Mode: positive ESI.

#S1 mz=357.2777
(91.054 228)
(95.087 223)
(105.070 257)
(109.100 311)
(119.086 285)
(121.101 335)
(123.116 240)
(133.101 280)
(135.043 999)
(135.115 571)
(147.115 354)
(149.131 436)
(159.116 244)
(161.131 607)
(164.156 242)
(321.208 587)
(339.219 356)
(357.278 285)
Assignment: Ion formula C24H37O2+; adduct and structure open. Likely class: Steroids and steroid derivatives. Retention time: 431 s.
Fragment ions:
  91.054 C7H7+
  105.070 C8H9+
  109.100 C8H13+
  119.086 C9H11+
  121.101 C9H13+
  123.116 C9H15+
  133.101 C10H13+
  135.043 C8H7O2+
  135.115 C10H15+
  147.115 C11H15+
  159.116 C12H15+
  161.131 C12H17+
  357.278 precursor

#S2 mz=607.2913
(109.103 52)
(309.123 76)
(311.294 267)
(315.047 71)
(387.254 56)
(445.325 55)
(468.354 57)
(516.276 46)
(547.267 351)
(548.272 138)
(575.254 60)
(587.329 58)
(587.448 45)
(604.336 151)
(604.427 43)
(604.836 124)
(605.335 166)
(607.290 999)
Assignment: No confident match or formula. Retention time: 547 s.

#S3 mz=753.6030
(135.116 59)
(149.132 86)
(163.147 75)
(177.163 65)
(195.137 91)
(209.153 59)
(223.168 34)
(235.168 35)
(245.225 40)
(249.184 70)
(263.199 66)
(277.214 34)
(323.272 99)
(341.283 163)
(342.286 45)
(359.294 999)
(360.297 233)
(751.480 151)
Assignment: Ion formula C48H81O6+; adduct and structure open. Likely class: Steroids and steroid derivatives. Retention time: 421 s.
Fragment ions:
  135.116 C10H15+
  149.132 C11H17+
  163.147 C12H19+
  177.163 C13H21+
  195.137 C12H19O2+
  209.153 C13H21O2+
  249.184 C16H25O2+
  263.199 C17H27O2+
  323.272 C24H35+
  341.283 C24H37O+
  359.294 C24H39O2+

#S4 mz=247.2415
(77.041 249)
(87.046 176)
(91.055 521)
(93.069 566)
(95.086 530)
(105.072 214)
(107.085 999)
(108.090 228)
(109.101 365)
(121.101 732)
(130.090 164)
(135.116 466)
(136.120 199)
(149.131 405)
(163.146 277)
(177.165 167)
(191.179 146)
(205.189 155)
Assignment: Ion formula C18H31+; adduct and structure open. This ion alone may not settle the call. Retention time: 434 s.
Fragment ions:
  93.069 C7H9+
  95.086 C7H11+
  107.085 C8H11+
  109.101 C8H13+
  121.101 C9H13+
  135.116 C10H15+
  191.179 C14H23+

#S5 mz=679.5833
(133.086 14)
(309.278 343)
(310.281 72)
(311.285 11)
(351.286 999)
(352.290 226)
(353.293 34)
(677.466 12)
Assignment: Ion formula C40H80NaO6+; adduct and structure open. Likely class: Fatty Acyls. Retention time: 515 s.
Fragment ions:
  309.278 C20H37O2+

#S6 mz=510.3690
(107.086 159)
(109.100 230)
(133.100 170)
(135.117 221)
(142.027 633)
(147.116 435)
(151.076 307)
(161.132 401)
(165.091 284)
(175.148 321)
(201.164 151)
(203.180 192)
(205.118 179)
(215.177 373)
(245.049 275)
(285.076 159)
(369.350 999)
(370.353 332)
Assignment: C29H52NO4P, [M+H]+: C1CC2(C)C(C(C)CCCC(C)C)CCC2C2CC=C3CC(OP(=O)(O)OCCN)CCC3(C)C12 or an isomer (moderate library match). Retention time: 471 s.
Fragment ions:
  107.086 C8H11+
  133.100 C10H13+
  135.117 C10H15+
  142.027 C2H9NO4P+
  147.116 C11H15+
  161.132 C12H17+
  175.148 C13H19+
  201.164 C15H21+
  369.350 C27H45+

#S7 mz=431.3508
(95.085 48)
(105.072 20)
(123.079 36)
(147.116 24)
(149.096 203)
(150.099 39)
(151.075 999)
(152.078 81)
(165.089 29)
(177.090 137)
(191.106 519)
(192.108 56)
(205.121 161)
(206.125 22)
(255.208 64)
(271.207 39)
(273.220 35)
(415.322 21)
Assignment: Ion formula probably C28H47O3+. Likely class: Prenol lipids. Retention time: 431 s.
Fragment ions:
  95.085 C7H11+
  149.096 C10H13O+
  151.075 C9H11O2+
  177.090 C11H13O2+
  191.106 C12H15O2+
  205.121 C13H17O2+

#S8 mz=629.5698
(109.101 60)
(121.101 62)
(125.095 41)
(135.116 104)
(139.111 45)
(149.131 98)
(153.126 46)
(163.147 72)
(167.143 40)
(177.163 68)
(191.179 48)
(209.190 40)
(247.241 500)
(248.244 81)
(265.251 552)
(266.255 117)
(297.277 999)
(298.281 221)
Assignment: Ion formula C38H77O6+; adduct and structure open. Likely class: Fatty Acyls. Retention time: 494 s.
Fragment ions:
  109.101 C8H13+
  121.101 C9H13+
  125.095 C8H13O+
  135.116 C10H15+
  139.111 C9H15O+
  149.131 C11H17+
  163.147 C12H19+
  167.143 C11H19O+
  177.163 C13H21+
  191.179 C14H23+
  209.190 C14H25O+
  247.241 C18H31+
  265.251 C18H33O+
  297.277 C19H37O2+

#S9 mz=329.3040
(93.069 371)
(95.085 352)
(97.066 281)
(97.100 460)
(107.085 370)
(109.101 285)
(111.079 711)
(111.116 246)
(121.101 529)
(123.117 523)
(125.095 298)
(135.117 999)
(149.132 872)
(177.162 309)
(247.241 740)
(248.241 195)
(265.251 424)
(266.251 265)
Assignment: Likely formula C20H40O3 ([M+H]+, ion C20H41O3+). Likely class: Fatty Acyls. Retention time: 514 s.
Fragment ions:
  93.069 C7H9+
  95.085 C7H11+
  97.100 C7H13+
  107.085 C8H11+
  109.101 C8H13+
  111.079 C7H11O+
  111.116 C8H15+
  121.101 C9H13+
  123.117 C9H15+
  125.095 C8H13O+
  135.117 C10H15+
  149.132 C11H17+
  247.241 C18H31+
  265.251 C18H33O+
Structure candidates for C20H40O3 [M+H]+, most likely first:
  ethyl 18-hydroxyoctadecanoate, CCOC(=O)CCCCCCCCCCCCCCCCCO (0.08)
  ethyl 12-hydroxyoctadecanoate, CCCCCCC(O)CCCCCCCCCCC(=O)OCC (0.06)
  ethyl 10-hydroxyoctadecanoate, CCCCCCCCC(O)CCCCCCCCC(=O)OCC (0.04)
  other (0.82)

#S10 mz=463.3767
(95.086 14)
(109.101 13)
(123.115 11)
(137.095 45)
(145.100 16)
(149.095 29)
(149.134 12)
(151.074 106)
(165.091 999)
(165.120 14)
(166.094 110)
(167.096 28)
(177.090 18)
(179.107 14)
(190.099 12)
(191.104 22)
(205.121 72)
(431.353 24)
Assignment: Ion formula C29H51O4+; adduct and structure open. Likely class: Prenol lipids. Retention time: 453 s.
Fragment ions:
  137.095 C9H13O+
  165.091 C10H13O2+
  205.121 C13H17O2+

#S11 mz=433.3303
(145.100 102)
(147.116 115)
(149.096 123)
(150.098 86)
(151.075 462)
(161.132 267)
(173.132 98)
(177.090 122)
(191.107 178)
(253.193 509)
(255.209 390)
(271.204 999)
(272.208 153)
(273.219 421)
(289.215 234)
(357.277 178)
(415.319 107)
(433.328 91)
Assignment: Ion formula C27H45O4+; adduct and structure open. Retention time: 426 s.
Fragment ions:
  145.100 C11H13+
  147.116 C11H15+
  149.096 C10H13O+
  151.075 C9H11O2+
  161.132 C12H17+
  173.132 C13H17+
  177.090 C11H13O2+
  191.107 C12H15O2+
  255.209 C19H27+
  271.204 C19H27O+
  289.215 C19H29O2+
  357.277 C24H37O2+
  415.319 C27H43O3+
  433.328 precursor

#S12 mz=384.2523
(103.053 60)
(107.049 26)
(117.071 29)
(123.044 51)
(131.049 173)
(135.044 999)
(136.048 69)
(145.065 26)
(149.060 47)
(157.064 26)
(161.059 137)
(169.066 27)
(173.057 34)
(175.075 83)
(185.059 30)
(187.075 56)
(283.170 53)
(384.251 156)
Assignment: Putatively guineensine (C24H33NO3, [M+H]+): CC(C)CNC(=O)C=CC=CCCCCCCC=Cc1ccc2c(c1)OCO2 Chain isomers are possible. Belongs to Organoheterocyclic compounds / Benzodioxoles. Retention time: 456 s.
Fragment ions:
  103.053 C8H7+
  107.049 C7H7O+
  123.044 C7H7O2+
  131.049 C9H7O+
  135.044 C8H7O2+
  145.065 C10H9O+
  149.060 C9H9O2+
  157.064 C11H9O+
  161.059 C10H9O2+
  175.075 C11H11O2+
  185.059 C12H9O2+
  187.075 C12H11O2+
  384.251 precursor

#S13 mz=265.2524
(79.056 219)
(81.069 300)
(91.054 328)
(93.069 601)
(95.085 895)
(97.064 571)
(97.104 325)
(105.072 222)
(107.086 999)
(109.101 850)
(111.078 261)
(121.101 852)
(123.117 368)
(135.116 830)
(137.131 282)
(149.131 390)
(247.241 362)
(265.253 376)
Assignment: Ion formula C18H33O+; adduct and structure open. Retention time: 432 s.
Fragment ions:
  81.069 C6H9+
  91.054 C7H7+
  93.069 C7H9+
  95.085 C7H11+
  97.064 C6H9O+
  107.086 C8H11+
  109.101 C8H13+
  121.101 C9H13+
  123.117 C9H15+
  135.116 C10H15+
  137.131 C10H17+
  247.241 C18H31+
  265.253 precursor

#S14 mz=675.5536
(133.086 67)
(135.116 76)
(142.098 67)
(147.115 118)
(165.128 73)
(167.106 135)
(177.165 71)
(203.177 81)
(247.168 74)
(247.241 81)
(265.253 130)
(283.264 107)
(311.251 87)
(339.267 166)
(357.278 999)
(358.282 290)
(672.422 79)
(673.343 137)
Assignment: Ion formula C42H75O6+; adduct and structure open. Retention time: 596 s.
Fragment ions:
  135.116 C10H15+
  167.106 C10H15O2+
  247.168 C16H23O2+
  247.241 C18H31+
  339.267 C24H35O+
  357.278 C24H37O2+

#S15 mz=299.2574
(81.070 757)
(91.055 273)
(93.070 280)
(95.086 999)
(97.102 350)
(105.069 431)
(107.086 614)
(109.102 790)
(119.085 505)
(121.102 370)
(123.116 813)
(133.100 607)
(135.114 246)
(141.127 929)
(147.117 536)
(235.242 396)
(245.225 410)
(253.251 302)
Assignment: Ion formula C18H35O3+; adduct and structure open. Likely class: Fatty Acyls. Retention time: 443 s.
Fragment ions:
  81.070 C6H9+
  91.055 C7H7+
  93.070 C7H9+
  95.086 C7H11+
  97.102 C7H13+
  105.069 C8H9+
  107.086 C8H11+
  109.102 C8H13+
  119.085 C9H11+
  121.102 C9H13+
  123.116 C9H15+
  133.100 C10H13+
  141.127 C9H17O+
  147.117 C11H15+
  235.242 C17H31+
  245.225 C18H29+
  253.251 C17H33O+

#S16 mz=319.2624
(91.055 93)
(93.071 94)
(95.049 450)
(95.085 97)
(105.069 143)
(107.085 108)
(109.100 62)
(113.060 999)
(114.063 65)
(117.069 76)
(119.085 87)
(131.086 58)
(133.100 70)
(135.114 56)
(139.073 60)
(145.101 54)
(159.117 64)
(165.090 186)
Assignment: Ion formula C21H35O2+; adduct and structure open. Retention time: 440 s.
Fragment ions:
  91.055 C7H7+
  95.049 C6H7O+
  95.085 C7H11+
  105.069 C8H9+
  107.085 C8H11+
  109.100 C8H13+
  113.060 C6H9O2+
  117.069 C9H9+
  119.085 C9H11+
  131.086 C10H11+
  133.100 C10H13+
  145.101 C11H13+
  159.117 C12H15+
  165.090 C10H13O2+

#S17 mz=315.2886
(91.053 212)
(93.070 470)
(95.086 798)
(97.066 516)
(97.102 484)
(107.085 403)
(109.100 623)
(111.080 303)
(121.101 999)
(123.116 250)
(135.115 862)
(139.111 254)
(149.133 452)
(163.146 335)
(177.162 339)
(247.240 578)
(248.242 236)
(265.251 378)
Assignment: Likely formula C19H38O3 ([M+H]+, ion C19H39O3+). Likely class: Fatty Acyls. Retention time: 494 s.
Fragment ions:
  91.053 C7H7+
  93.070 C7H9+
  95.086 C7H11+
  97.102 C7H13+
  107.085 C8H11+
  109.100 C8H13+
  111.080 C7H11O+
  121.101 C9H13+
  123.116 C9H15+
  139.111 C9H15O+
  149.133 C11H17+
  247.240 C18H31+
  265.251 C18H33O+

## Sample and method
Source: Homo sapiens
Acquired on: maXis (Bruker Daltonics maXis series)
Preparation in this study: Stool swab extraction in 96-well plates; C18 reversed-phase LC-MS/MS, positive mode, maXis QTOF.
Dose: dilution factor 2
Material: human stool
Dataset: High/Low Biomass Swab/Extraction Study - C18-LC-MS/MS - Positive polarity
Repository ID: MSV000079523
